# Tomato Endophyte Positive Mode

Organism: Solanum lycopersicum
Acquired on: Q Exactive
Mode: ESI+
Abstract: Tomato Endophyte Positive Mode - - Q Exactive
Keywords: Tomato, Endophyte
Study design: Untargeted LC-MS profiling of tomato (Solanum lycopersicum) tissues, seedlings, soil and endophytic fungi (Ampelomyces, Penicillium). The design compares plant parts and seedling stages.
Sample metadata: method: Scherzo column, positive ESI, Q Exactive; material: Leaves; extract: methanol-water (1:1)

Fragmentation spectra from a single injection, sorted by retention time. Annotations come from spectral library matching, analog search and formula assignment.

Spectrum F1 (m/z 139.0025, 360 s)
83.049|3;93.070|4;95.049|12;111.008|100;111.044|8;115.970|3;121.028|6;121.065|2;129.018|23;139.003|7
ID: Composition C6H3O4+; not identified further.
Annotated peaks: 111.008 = C5H3O3+ | 139.003 = precursor
Possible structures for C6H6O6 [M+H-2H2O]+ (probability): Aconitic acid, O=C(O)C=C(CC(=O)O)C(=O)O: 0.30 | not listed: 0.70

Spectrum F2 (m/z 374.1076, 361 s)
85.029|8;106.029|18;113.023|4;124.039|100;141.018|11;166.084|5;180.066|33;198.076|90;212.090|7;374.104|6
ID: Composition C15H20NO10+; not identified further.
Annotated peaks: 85.029 = C4H5O2+ | 106.029 = C6H4NO+ | 113.023 = C5H5O3+ | 124.039 = C6H6NO2+ | 141.018 = C6H5O4+ | 180.066 = C9H10NO3+ | 198.076 = C9H12NO4+ | 374.104 = precursor

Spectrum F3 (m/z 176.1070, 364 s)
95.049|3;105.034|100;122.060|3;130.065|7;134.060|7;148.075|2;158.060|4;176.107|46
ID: Composition C11H14NO+; not identified further.
Annotated peaks: 105.034 = C7H5O+ | 130.065 = C9H8N+ | 134.060 = C8H8NO+ | 176.107 = precursor

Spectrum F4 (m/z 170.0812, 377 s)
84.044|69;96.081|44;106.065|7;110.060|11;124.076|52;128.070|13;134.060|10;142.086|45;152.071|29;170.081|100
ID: Composition C8H12NO3+; not identified further.
Annotated peaks: 84.044 = C4H6NO+ | 96.081 = C6H10N+ | 106.065 = C7H8N+ | 110.060 = C6H8NO+ | 124.076 = C7H10NO+ | 128.070 = C6H10NO2+ | 134.060 = C8H8NO+ | 142.086 = C7H12NO2+ | 152.071 = C8H10NO2+ | 170.081 = precursor

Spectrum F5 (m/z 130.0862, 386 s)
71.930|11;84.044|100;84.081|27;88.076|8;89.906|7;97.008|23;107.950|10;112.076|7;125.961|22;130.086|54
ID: Composition C6H12NO2+; not identified further.
Annotated peaks: 84.044 = C4H6NO+ | 84.081 = C5H10N+ | 88.076 = C4H10NO+ | 112.076 = C6H10NO+ | 130.086 = precursor

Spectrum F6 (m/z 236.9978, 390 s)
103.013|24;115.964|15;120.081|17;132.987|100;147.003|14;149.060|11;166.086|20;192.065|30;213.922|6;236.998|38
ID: No confident match or formula.

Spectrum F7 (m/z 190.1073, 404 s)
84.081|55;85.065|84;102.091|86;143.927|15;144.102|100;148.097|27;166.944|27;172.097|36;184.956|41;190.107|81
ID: Composition C8H16NO4+; not identified further.
Annotated peaks: 84.081 = C5H10N+ | 85.065 = C5H9O+ | 102.091 = C5H12NO+ | 144.102 = C7H14NO2+ | 148.097 = C6H14NO3+ | 172.097 = C8H14NO3+ | 190.107 = precursor

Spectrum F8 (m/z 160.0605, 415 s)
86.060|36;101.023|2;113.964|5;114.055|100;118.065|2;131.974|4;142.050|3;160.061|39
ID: Composition C6H10NO4+; not identified further.
Annotated peaks: 86.060 = C4H8NO+ | 114.055 = C5H8NO2+ | 160.061 = precursor

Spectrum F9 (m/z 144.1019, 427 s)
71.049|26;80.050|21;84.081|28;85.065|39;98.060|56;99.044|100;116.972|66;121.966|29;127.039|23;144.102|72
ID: Composition C7H14NO2+; not identified further.
Annotated peaks: 71.049 = C4H7O+ | 80.050 = C5H6N+ | 84.081 = C5H10N+ | 85.065 = C5H9O+ | 98.060 = C5H8NO+ | 99.044 = C5H7O2+ | 144.102 = precursor

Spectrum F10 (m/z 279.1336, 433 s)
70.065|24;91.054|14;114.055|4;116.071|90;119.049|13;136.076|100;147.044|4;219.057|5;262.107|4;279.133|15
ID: tyrosyl-proline, C14H18N2O4, [M+H]+, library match (level 2). SMILES NC(Cc1ccc(O)cc1)C(=O)N1CCCC1C(=O)O.
Annotated peaks: 70.065 = C4H8N+ pyrrolinium (proline/pyrrolidine immonium) | 91.054 = C7H7+ benzyl/tropylium | 114.055 = C5H8NO2+ from *N1CCCC1C(=O)O | 116.071 = C5H10NO2+ from *N1CCCC1C(=O)O | 119.049 = C8H7O+ | 136.076 = C8H10NO+ tyrosine immonium | 147.044 = C9H7O2+ | 262.107 = C14H16NO4+ | 279.133 = precursor

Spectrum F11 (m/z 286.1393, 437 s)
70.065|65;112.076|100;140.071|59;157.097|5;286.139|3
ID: Ion C12H20N3O5+, likely [M+H]+ of C12H19N3O5; structure open.
Annotated peaks: 70.065 = C4H8N+ | 112.076 = C6H10NO+ | 140.071 = C7H10NO2+ | 157.097 = C7H13N2O2+ | 286.139 = precursor
Possible structures for C12H19N3O5 [M+H]+ (probability): CC(=O)N1CCCC1C(=O)NC(CCC(N)=O)C(=O)O (in silico): 0.15 | not listed: 0.85

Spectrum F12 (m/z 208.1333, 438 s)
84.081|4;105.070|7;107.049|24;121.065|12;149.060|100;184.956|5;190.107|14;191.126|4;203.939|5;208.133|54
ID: Composition C12H18NO2+; not identified further.
Annotated peaks: 84.081 = C5H10N+ | 105.070 = C8H9+ | 107.049 = C7H7O+ | 121.065 = C8H9O+ | 149.060 = C9H9O2+ | 208.133 = precursor
Possible structures (probability): C[N+](C)(C)Cc1ccc(CC(=O)O)cc1 as [M]+ (in silico): 0.10 | Phenylalanine betaine, C[N+](C)(C)C(Cc1ccccc1)C(=O)[O-] as [M]+: 0.05 | not listed: 0.85

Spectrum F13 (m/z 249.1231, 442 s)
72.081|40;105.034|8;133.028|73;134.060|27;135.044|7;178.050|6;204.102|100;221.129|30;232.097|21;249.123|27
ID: Composition C13H17N2O3+; not identified further.
Annotated peaks: 72.081 = C4H10N+ | 105.034 = C7H5O+ | 133.028 = C8H5O2+ | 134.060 = C8H8NO+ | 135.044 = C8H7O2+ | 178.050 = C9H8NO3+ | 204.102 = C12H14NO2+ | 221.129 = C12H17N2O2+ | 232.097 = C13H14NO3+ | 249.123 = precursor
Possible structures for C13H16N2O3 [M+H]+ (probability): NCCCCNC(=O)C=CC1=CC(=O)C(=O)C=C1 (in silico): 0.17 | not listed: 0.83

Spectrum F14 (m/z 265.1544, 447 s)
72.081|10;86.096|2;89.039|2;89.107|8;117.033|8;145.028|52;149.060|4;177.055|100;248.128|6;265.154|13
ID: Neutral formula C14H20N2O3 ([M+H]+); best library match Feruloylputrescine, SMILES COc1cc(C=CC(=O)NCCCCN)ccc1O. Isomers are not excluded.
Annotated peaks: 72.081 = C4H10N+ from *CCCCN | 89.039 = C7H5+ | 89.107 = C4H13N2+ from *NCCCCN | 117.033 = C8H5O+ | 145.028 = C9H5O2+ | 149.060 = C9H9O2+ from *C=Cc1ccc(O)c(OC)c1 | 177.055 = C10H9O3+ feruloyl acylium | 248.128 = C14H18NO3+ | 265.154 = precursor

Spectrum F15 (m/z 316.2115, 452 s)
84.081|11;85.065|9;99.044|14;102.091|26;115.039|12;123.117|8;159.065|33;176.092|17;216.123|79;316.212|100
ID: Composition C16H30NO5+; not identified further.
Annotated peaks: 84.081 = C5H10N+ | 85.065 = C5H9O+ | 99.044 = C5H7O2+ | 102.091 = C5H12NO+ | 115.039 = C5H7O3+ | 123.117 = C9H15+ | 159.065 = C7H11O4+ | 176.092 = C7H14NO4+ | 216.123 = C10H18NO4+ | 316.212 = precursor

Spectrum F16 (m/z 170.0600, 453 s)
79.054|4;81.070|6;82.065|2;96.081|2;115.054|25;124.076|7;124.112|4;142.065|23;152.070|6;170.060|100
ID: Composition C11H8NO+; not identified further.
Annotated peaks: 115.054 = C9H7+ | 142.065 = C10H8N+ | 170.060 = precursor

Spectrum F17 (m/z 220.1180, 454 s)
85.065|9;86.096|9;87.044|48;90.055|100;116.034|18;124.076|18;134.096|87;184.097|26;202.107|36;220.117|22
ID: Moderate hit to pantothenic acid, CC(C)(CO)C(O)C(=O)NCCC(=O)O; C9H17NO5 as [M+H]+. The formula is firmer than the structure.
Annotated peaks: 85.065 = C5H9O+ | 86.096 = C5H12N+ | 90.055 = C3H8NO2+ | 116.034 = C4H6NO3+ | 124.076 = C7H10NO+ | 184.097 = C9H14NO3+ | 202.107 = C9H16NO4+ | 220.117 = precursor

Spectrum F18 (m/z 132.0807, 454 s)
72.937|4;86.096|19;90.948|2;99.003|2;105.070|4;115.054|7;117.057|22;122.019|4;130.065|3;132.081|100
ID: Composition C9H10N+; not identified further. Likely class: Indoles and derivatives.
Annotated peaks: 105.070 = C8H9+ | 115.054 = C9H7+ | 117.057 = C8H7N+• | 132.081 = precursor

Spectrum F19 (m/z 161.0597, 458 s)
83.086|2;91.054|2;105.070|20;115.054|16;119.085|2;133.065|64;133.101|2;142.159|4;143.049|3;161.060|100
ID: Composition C10H9O2+; not identified further.
Annotated peaks: 105.070 = C8H9+ | 115.054 = C9H7+ | 133.065 = C9H9O+ | 161.060 = precursor

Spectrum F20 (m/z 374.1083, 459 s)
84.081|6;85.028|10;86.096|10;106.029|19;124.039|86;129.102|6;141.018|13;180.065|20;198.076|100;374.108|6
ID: Composition C15H20NO10+; not identified further. Likely class: Organooxygen compounds.
Annotated peaks: 84.081 = C5H10N+ | 85.028 = C4H5O2+ | 86.096 = C5H12N+ | 106.029 = C6H4NO+ | 124.039 = C6H6NO2+ | 141.018 = C6H5O4+ | 180.065 = C9H10NO3+ | 198.076 = C9H12NO4+ | 374.108 = precursor

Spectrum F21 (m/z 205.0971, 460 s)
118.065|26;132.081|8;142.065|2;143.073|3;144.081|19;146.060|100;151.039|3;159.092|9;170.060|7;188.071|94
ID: Level 2: Tryptophan | C11H12N2O2 | [M+H]+ | NC(Cc1c[nH]c2ccccc12)C(=O)O The isomer O=C(O)CNCc1c[nH]c2ccccc12 fits about as well.
Annotated peaks: 118.065 = C8H8N+ | 132.081 = C9H10N+ | 142.065 = C10H8N+ | 144.081 = C10H10N+ | 146.060 = C9H8NO+ | 159.092 = C10H11N2+ | 170.060 = C11H8NO+ | 188.071 = C11H10NO2+

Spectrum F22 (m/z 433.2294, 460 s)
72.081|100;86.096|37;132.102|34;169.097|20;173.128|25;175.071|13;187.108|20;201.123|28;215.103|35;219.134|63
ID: Ion C18H33N4O8+, likely [M+H]+ of C18H32N4O8; structure open. Likely class: Polypeptides.
Annotated peaks: 72.081 = C4H10N+ | 86.096 = C5H12N+ | 132.102 = C6H14NO2+ | 169.097 = C8H13N2O2+ | 173.128 = C8H17N2O2+ | 175.071 = C6H11N2O4+ | 187.108 = C8H15N2O3+ | 201.123 = C9H17N2O3+ | 215.103 = C9H15N2O4+ | 219.134 = C9H19N2O4+
Possible structures for C18H32N4O8 [M+H]+ (probability): CC(C)CC(NC(=O)C(CO)NC(=O)C(CC(=O)O)NC(=O)C(N)C(C)C)C(=O)O (in silico): 0.08 | CCC(C)C(NC(=O)C(CO)NC(=O)C(CC(=O)O)NC(=O)C(N)C(C)C)C(=O)O (in silico): 0.04 | not listed: 0.88

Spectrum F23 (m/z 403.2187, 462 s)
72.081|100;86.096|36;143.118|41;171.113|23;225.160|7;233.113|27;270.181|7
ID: Ion C17H31N4O7+, likely [M+H]+ of C17H30N4O7; structure open.
Annotated peaks: 72.081 = C4H10N+ | 86.096 = C5H12N+ | 143.118 = C7H15N2O+ | 171.113 = C8H15N2O2+ | 225.160 = C12H21N2O2+ | 233.113 = C9H17N2O5+ | 270.181 = C13H24N3O3+
Possible structures for C17H30N4O7 [M+H]+ (probability): CC(C)CC(NC(=O)CN)C(=O)NC(C(=O)NC(CC(=O)O)C(=O)O)C(C)C (in silico): 0.07 | CCC(C)C(NC(=O)CN)C(=O)NC(C(=O)NC(CC(=O)O)C(=O)O)C(C)C (in silico): 0.04 | not listed: 0.89

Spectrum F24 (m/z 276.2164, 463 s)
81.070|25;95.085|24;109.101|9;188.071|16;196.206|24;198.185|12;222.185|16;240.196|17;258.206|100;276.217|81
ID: Ion C14H30NO4+, likely [M+H]+ of C14H29NO4; structure open.
Annotated peaks: 81.070 = C6H9+ | 95.085 = C7H11+ | 109.101 = C8H13+ | 196.206 = C13H26N+ | 198.185 = C12H24NO+ | 222.185 = C14H24NO+ | 240.196 = C14H26NO2+ | 258.206 = C14H28NO3+ | 276.217 = precursor

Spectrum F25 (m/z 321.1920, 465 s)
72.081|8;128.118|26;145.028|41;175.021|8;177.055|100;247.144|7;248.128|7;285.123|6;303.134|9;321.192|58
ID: Ion C16H25N4O3+, likely [M+H]+ of C16H24N4O3; structure open.
Annotated peaks: 72.081 = C4H10N+ | 128.118 = C6H14N3+ | 145.028 = C9H5O2+ | 177.055 = C10H9O3+ | 247.144 = C14H19N2O2+ | 248.128 = C14H18NO3+ | 321.192 = precursor
Possible structures for C16H24N4O3 [M+H]+ (probability): CN=C(N)NCCCCNC(=O)C=Cc1ccc(O)c(OC)c1 (in silico): 0.20 | not listed: 0.80

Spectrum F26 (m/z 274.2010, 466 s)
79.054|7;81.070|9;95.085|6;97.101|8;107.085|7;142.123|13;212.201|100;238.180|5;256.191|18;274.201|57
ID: Ion C14H28NO4+, likely [M+H]+ of C14H27NO4; structure open.
Annotated peaks: 79.054 = C6H7+ | 81.070 = C6H9+ | 95.085 = C7H11+ | 97.101 = C7H13+ | 107.085 = C8H11+ | 142.123 = C8H16NO+ | 212.201 = C13H26NO+ | 238.180 = C14H24NO2+ | 256.191 = C14H26NO3+ | 274.201 = precursor
Possible structures for C14H27NO4 [M+H]+ (probability): CC1NC(CCCCCC(O)CC(=O)O)CCC1O (in silico): 0.15 | not listed: 0.85

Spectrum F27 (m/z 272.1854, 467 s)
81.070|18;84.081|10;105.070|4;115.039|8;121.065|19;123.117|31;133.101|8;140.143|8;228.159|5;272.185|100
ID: Ion C14H26NO4+, likely [M+H]+ of C14H25NO4; structure open.
Annotated peaks: 81.070 = C6H9+ | 84.081 = C5H10N+ | 105.070 = C8H9+ | 115.039 = C5H7O3+ | 121.065 = C8H9O+ | 123.117 = C9H15+ | 133.101 = C10H13+ | 140.143 = C9H18N+ | 228.159 = C12H22NO3+ | 272.185 = precursor
Possible structures for C14H25NO4 [M+H]+ (probability): CC1(C)CC(OC(=O)CCCC(=O)O)CC(C)(C)N1: 0.25 | COC(=O)CCC(=O)OC1CC(C)(C)NC(C)(C)C1: 0.18 | CC(CC(=O)OC1CC(C)(C)NC(C)(C)C1)C(=O)O: 0.04 | not listed: 0.53

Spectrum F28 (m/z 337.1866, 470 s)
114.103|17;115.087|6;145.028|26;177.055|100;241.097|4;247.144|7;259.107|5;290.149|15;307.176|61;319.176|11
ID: Ion C16H25N4O4+, likely [M+H]+ of C16H24N4O4; structure open.
Annotated peaks: 114.103 = C5H12N3+ | 115.087 = C5H11N2O+ | 145.028 = C9H5O2+ | 177.055 = C10H9O3+ | 241.097 = C14H13N2O2+ | 247.144 = C14H19N2O2+ | 259.107 = C14H15N2O3+ | 290.149 = C15H20N3O3+ | 307.176 = C15H23N4O3+ | 319.176 = C16H23N4O3+

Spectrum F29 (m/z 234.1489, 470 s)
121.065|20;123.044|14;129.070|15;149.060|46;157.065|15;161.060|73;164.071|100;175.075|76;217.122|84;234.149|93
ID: Composition C14H20NO2+; not identified further.
Annotated peaks: 121.065 = C8H9O+ | 123.044 = C7H7O2+ | 129.070 = C10H9+ | 149.060 = C9H9O2+ | 157.065 = C11H9O+ | 161.060 = C10H9O2+ | 164.071 = C9H10NO2+ | 175.075 = C11H11O2+ | 217.122 = C14H17O2+ | 234.149 = precursor

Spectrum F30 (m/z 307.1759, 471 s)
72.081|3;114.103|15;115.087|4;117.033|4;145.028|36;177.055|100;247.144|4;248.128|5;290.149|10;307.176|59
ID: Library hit: Feruloyl agmatine; C15H22N4O3; [M+H]+; COc1cc(C=CC(=O)NCCCCN=C(N)N)ccc1O. Co-elutes with F28, which gives this ion as a fragment: possibly formed in the source.
Annotated peaks: 72.081 = C4H10N+ | 114.103 = C5H12N3+ from *CCCCN=C(N)N | 145.028 = C9H5O2+ | 177.055 = C10H9O3+ feruloyl acylium | 307.176 = precursor

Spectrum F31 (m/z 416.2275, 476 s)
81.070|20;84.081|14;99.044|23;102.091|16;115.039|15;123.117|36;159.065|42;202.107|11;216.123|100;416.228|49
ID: Ion C20H34NO8+, likely [M+H]+ of C20H33NO8; structure open.
Annotated peaks: 81.070 = C6H9+ | 84.081 = C5H10N+ | 99.044 = C5H7O2+ | 102.091 = C5H12NO+ | 115.039 = C5H7O3+ | 123.117 = C9H15+ | 159.065 = C7H11O4+ | 202.107 = C9H16NO4+ | 216.123 = C10H18NO4+ | 416.228 = precursor
Possible structures for C20H33NO8 [M+H]+ (probability): COC(=O)CCC(=O)OCCN1C(C)(C)CC(OC(=O)CCC(=O)O)CC1(C)C (in silico): 0.18 | not listed: 0.82

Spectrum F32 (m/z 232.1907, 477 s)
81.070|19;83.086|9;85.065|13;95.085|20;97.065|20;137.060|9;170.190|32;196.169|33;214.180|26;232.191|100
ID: Ion C12H26NO3+, likely [M+H]+ of C12H25NO3; structure open.
Annotated peaks: 81.070 = C6H9+ | 83.086 = C6H11+ | 85.065 = C5H9O+ | 95.085 = C7H11+ | 97.065 = C6H9O+ | 170.190 = C11H24N+ | 196.169 = C12H22NO+ | 214.180 = C12H24NO2+ | 232.191 = precursor
Possible structures for C12H25NO3 [M+H]+ (probability): 12-amino-3-hydroxydodecanoic acid, NCCCCCCCCCC(O)CC(=O)O: 0.30 | not listed: 0.70

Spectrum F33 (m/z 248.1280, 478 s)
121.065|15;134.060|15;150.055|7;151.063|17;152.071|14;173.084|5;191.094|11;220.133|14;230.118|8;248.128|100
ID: Composition C14H18NO3+; not identified further.
Annotated peaks: 121.065 = C8H9O+ | 134.060 = C8H8NO+ | 150.055 = C8H8NO2+ | 151.063 = C8H9NO2+• | 152.071 = C8H10NO2+ | 173.084 = C11H11NO+• | 191.094 = C11H13NO2+• | 220.133 = C13H18NO2+ | 230.118 = C14H16NO2+ | 248.128 = precursor

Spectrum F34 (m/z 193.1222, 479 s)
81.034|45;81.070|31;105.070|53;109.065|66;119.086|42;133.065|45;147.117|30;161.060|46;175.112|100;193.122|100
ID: Composition C12H17O2+; not identified further.
Annotated peaks: 81.034 = C5H5O+ | 81.070 = C6H9+ | 105.070 = C8H9+ | 109.065 = C7H9O+ | 119.086 = C9H11+ | 133.065 = C9H9O+ | 147.117 = C11H15+ | 175.112 = C12H15O+ | 193.122 = precursor
Possible structures (probability): Jasmonic acid, CCC=CCC1C(=O)CCC1CC(=O)O as [M+H-H2O]+: 0.07 | CC(O)C=CC1(O)C=CC(=O)CC1(C)C as [M+H-H2O]+: 0.04 | 4a,5-dimethyl-4,5,6,7-tetrahydronaphthalene-1,3-dione, CC1CCC=C2C(=O)CC(=O)CC21C as [M+H]+: 0.03 | not listed: 0.86

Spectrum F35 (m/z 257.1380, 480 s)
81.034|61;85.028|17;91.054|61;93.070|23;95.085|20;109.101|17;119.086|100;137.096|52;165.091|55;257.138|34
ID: Composition C13H21O5+; not identified further.
Annotated peaks: 81.034 = C5H5O+ | 85.028 = C4H5O2+ | 91.054 = C7H7+ | 93.070 = C7H9+ | 95.085 = C7H11+ | 109.101 = C8H13+ | 119.086 = C9H11+ | 137.096 = C9H13O+ | 165.091 = C10H13O2+ | 257.138 = precursor

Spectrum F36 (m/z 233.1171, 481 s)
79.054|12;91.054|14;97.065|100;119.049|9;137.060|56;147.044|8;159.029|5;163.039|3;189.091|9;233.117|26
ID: Composition C14H17O3+; not identified further.
Annotated peaks: 79.054 = C6H7+ | 91.054 = C7H7+ | 97.065 = C6H9O+ | 119.049 = C8H7O+ | 137.060 = C8H9O2+ | 147.044 = C9H7O2+ | 189.091 = C12H13O2+ | 233.117 = precursor

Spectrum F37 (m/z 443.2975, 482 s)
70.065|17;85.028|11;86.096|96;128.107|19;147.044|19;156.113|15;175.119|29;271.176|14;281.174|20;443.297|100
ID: Ion C20H39N6O5+, likely [M+H]+ of C20H38N6O5; structure open.
Annotated peaks: 70.065 = C4H8N+ | 85.028 = C4H5O2+ | 86.096 = C5H12N+ | 128.107 = C7H14NO+ | 147.044 = C9H7O2+ | 156.113 = C7H14N3O+ | 175.119 = C6H15N4O2+ | 271.176 = C12H23N4O3+ | 281.174 = C16H25O4+ | 443.297 = precursor
Possible structures for C20H38N6O5 [M+H]+ (probability): Leupeptin acid, CC(=O)NC(CC(C)C)C(=O)NC(CC(C)C)C(=O)NC(CCCN=C(N)N)C(=O)O: 0.10 | not listed: 0.90

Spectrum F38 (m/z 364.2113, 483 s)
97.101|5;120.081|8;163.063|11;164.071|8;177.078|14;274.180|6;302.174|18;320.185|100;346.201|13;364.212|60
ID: Ion formula probably C20H30NO5+.
Annotated peaks: 97.101 = C7H13+ | 120.081 = C8H10N+ | 163.063 = C9H9NO2+• | 164.071 = C9H10NO2+ | 177.078 = C10H11NO2+• | 274.180 = C17H24NO2+ | 302.174 = C18H24NO3+ | 320.185 = C18H26NO4+ | 346.201 = C20H28NO4+ | 364.212 = precursor
